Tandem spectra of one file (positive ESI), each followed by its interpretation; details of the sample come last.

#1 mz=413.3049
353.2836 , 0.44 "C25H37O+"
201.1631 , 0.38 "C15H21+"
173.1326 , 0.37 "C13H17+"
161.1322 , 0.31 "C12H17+"
159.1170 , 0.42 "C12H15+"
147.1168 , 0.51 "C11H15+"
145.1014 , 0.59 "C11H13+"
133.1009 , 0.79 "C10H13+"
121.1012 , 0.47 "C9H13+"
119.0853 , 0.66 "C9H11+"
109.1013 , 0.50 "C8H13+"
107.0859 , 0.93 "C8H11+"
105.0702 , 1.00 "C8H9+"
95.0861 , 0.73 "C7H11+"
95.0496 , 0.90 "C6H7O+"
93.0705 , 0.79 "C7H9+"
91.0549 , 0.56 "C7H7+"
83.0497 , 0.54 "C5H7O+"
81.0705 , 0.90 "C6H9+"
79.0549 , 0.50 "C6H7+"
69.0706 , 0.33 "C5H9+"
67.0550 , 0.52 "C5H7+"
-> The ion is C27H41O3+. Likely class: Steroids and steroid derivatives. Collision energy 27.5.

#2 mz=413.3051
413.3050 , 0.27 "precursor"
353.2840 , 0.37 "C25H37O+"
173.1322 , 0.38 "C13H17+"
159.1166 , 0.58 "C12H15+"
147.1163 , 0.34 "C11H15+"
145.1010 , 0.52 "C11H13+"
135.1168 , 0.27 "C10H15+"
133.1013 , 0.61 "C10H13+"
131.0856 , 0.37 "C10H11+"
130.0653 , 0.28
121.1015 , 0.32 "C9H13+"
119.0857 , 0.65 "C9H11+"
109.1014 , 0.33 "C8H13+"
107.0859 , 0.85 "C8H11+"
105.0703 , 0.90 "C8H9+"
95.0861 , 0.70 "C7H11+"
95.0496 , 0.41 "C6H7O+"
93.0705 , 0.65 "C7H9+"
91.0546 , 0.46 "C7H7+"
81.0705 , 1.00 "C6H9+"
79.0549 , 0.42 "C6H7+"
67.0551 , 0.35 "C5H7+"
-> The ion is C27H41O3+. Likely class: Steroids and steroid derivatives. Collision energy 27.5.

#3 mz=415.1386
415.1385 , 1.00 "precursor"
397.1282 , 0.23 "C22H21O7+"
369.1336 , 0.05 "C21H21O6+"
365.1024 , 0.06 "C21H17O6+"
353.1015 , 0.13 "C20H17O6+"
341.1018 , 0.14 "C19H17O6+"
337.1059 , 0.04
325.1067 , 0.15 "C19H17O5+"
324.0627 , 0.06 "C18H12O6+•"
313.0705 , 0.07 "C17H13O6+"
312.0617 , 0.04
309.1118 , 0.04 "C19H17O4+"
297.1114 , 0.10
295.0965 , 0.04 "C18H15O4+"
291.1013 , 0.05 "C19H15O3+"
281.1172 , 0.05 "C18H17O3+"
280.0728 , 0.11 "C17H12O4+•"
267.1011 , 0.05 "C17H15O3+"
267.0654 , 0.13 "C16H11O4+"
239.0707 , 0.05 "C15H11O3+"
145.0283 , 0.04 "C9H5O2+"
121.0286 , 0.28 "C7H5O2+"
-> The ion is C22H23O8+. Collision energy 27.5.

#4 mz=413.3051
353.2865 , 0.44
338.8940 , 0.31
173.1325 , 0.26 "C13H17+"
163.9436 , 0.25
145.1016 , 0.35 "C11H13+"
143.0851 , 0.40 "C11H11+"
133.1014 , 0.34 "C10H13+"
119.0860 , 0.55 "C9H11+"
109.1018 , 0.30 "C8H13+"
107.0859 , 0.61 "C8H11+"
105.0703 , 1.00 "C8H9+"
95.0862 , 0.78 "C7H11+"
95.0498 , 0.81 "C6H7O+"
93.0706 , 0.59 "C7H9+"
91.0551 , 0.59 "C7H7+"
83.0497 , 0.33 "C5H7O+"
81.0706 , 0.88 "C6H9+"
79.0549 , 0.61 "C6H7+"
69.0705 , 0.28 "C5H9+"
67.0550 , 0.40 "C5H7+"
52.0438 , 0.25
-> The ion is C27H41O3+. Collision energy 27.5.
Structure candidates for C27H40O3 [M+H]+, most likely first: Calcipotriol, C=C1C(=CC=C2CCCC3(C)C2CCC3C(C)C=CC(O)C2CC2)CC(O)CC1O 26%; none of these 74%

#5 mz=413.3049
353.2829 , 0.31
201.1639 , 0.27 "C15H21+"
187.1487 , 0.23 "C14H19+"
173.1325 , 0.36 "C13H17+"
161.1327 , 0.30 "C12H17+"
159.1168 , 0.58 "C12H15+"
157.1013 , 0.37 "C12H13+"
147.1168 , 0.29 "C11H15+"
145.1012 , 0.46 "C11H13+"
133.1012 , 0.39 "C10H13+"
131.0854 , 0.29 "C10H11+"
121.1014 , 0.29 "C9H13+"
119.0857 , 0.56 "C9H11+"
109.1015 , 0.29 "C8H13+"
107.0859 , 0.48 "C8H11+"
105.0702 , 1.00 "C8H9+"
95.0860 , 0.43 "C7H11+"
93.0704 , 0.56 "C7H9+"
91.0548 , 0.59 "C7H7+"
81.0705 , 0.77 "C6H9+"
79.0548 , 0.39 "C6H7+"
67.0550 , 0.35 "C5H7+"
-> The ion is C27H41O3+. Likely class: Steroids and steroid derivatives. Collision energy 27.5.

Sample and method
Species named by the depositors: Scutellaria barbata
MS platform: Q Exactive
Data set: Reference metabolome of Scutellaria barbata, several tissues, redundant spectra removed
